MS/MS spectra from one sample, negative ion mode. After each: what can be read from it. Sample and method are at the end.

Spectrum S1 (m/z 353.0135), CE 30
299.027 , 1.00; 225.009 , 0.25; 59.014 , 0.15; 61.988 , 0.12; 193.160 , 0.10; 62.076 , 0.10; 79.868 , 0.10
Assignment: No annotation. RT = 0.7 min

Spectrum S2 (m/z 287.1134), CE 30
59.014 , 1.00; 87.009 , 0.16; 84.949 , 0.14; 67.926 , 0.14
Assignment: The ion is C13H19O7-. RT = 0.7 min.
Fragment ions: 87.009 = C3H3O3- | 59.014 = C2H3O2-

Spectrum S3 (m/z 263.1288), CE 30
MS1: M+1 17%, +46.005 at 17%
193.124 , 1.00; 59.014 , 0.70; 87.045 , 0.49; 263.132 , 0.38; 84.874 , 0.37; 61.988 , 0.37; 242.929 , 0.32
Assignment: The ion is C15H19O4-. RT = 0.7 min.
Fragment ions: 263.132 = C15H19O4- precursor | 193.124 = C12H17O2- (loss of C3H2O2) | 87.045 = C4H7O2- | 59.014 = C2H3O2-

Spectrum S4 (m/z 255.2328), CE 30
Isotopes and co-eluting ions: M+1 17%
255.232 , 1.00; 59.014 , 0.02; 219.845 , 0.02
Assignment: Likely formula C16H32O2 ([M-H]-, ion C16H31O2-). RT = 0.7 min.
Fragment ions: 255.232 = C16H31O2- precursor | 59.014 = C2H3O2-

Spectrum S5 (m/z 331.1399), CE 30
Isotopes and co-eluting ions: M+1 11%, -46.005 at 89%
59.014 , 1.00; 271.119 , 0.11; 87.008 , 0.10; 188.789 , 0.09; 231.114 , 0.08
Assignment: The ion is C15H23O8-. RT = 0.8 min.
Fragment ions: 271.119 = C13H19O6- (loss of C2H4O2) | 87.008 = C3H3O3- | 59.014 = C2H3O2-

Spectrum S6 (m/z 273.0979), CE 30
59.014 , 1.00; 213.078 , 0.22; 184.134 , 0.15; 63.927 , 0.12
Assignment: The ion is C12H17O7-. RT = 0.8 min.
Fragment ions: 213.078 = C10H13O5- (loss of C2H4O2) | 59.014 = C2H3O2-

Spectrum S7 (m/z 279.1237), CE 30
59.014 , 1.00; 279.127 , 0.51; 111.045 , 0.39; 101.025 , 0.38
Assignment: The ion is C15H19O5-. RT = 0.7 min.
Fragment ions: 111.045 = C6H7O2- | 101.025 = C4H5O3- | 59.014 = C2H3O2-

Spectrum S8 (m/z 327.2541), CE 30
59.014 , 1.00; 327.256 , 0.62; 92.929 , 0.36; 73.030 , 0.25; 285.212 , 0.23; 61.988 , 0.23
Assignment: The ion is C19H35O4-. RT = 0.7 min.
Fragment ions: 327.256 = C19H35O4- precursor | 73.030 = C3H5O2- | 59.014 = C2H3O2-

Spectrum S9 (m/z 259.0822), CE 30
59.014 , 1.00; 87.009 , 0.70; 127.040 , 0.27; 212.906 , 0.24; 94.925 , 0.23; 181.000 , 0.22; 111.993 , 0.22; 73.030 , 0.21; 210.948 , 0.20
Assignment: The ion is C11H15O7-. RT = 0.7 min.
Fragment ions: 127.040 = C6H7O3- | 87.009 = C3H3O3- | 73.030 = C3H5O2- | 59.014 = C2H3O2-

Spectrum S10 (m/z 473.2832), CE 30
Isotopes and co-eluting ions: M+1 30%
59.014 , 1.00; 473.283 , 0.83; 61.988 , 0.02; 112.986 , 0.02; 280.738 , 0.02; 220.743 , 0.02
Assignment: Unassigned. RT = 0.7 min

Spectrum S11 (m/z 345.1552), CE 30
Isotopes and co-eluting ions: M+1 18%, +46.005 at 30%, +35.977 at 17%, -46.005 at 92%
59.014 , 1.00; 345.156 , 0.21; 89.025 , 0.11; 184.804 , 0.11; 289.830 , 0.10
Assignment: The ion is C16H25O8-. RT = 0.8 min.
Fragment ions: 345.156 = C16H25O8- precursor | 89.025 = C3H5O3- | 59.014 = C2H3O2-

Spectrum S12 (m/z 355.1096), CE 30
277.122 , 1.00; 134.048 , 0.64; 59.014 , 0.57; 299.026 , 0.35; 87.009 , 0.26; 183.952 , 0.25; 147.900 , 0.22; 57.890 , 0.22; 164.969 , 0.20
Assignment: Likely formula C13H24N2O5S ([M+Cl]-, ion C13H24ClN2O5S-). This ion alone may not settle the call. RT = 0.7 min.
Fragment ions: 134.048 = C7H6N2O-• | 87.009 = C3H3O3- | 59.014 = C2H3O2-

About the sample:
Source: Caenorhabditis elegans
MS platform: Thermo Orbitrap ID-X Tribrid
Study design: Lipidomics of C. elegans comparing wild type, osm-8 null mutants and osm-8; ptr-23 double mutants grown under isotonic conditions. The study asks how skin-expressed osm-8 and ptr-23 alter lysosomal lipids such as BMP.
Run details: medium: NGM plates with OP50, 51 mM NaCl; time: day 1 adult; material: whole worms (day 1 adults); genotype: osm-8(dr170) ptr-23(dr180) double mutant; method: negative mode lipidomics, C18
Project: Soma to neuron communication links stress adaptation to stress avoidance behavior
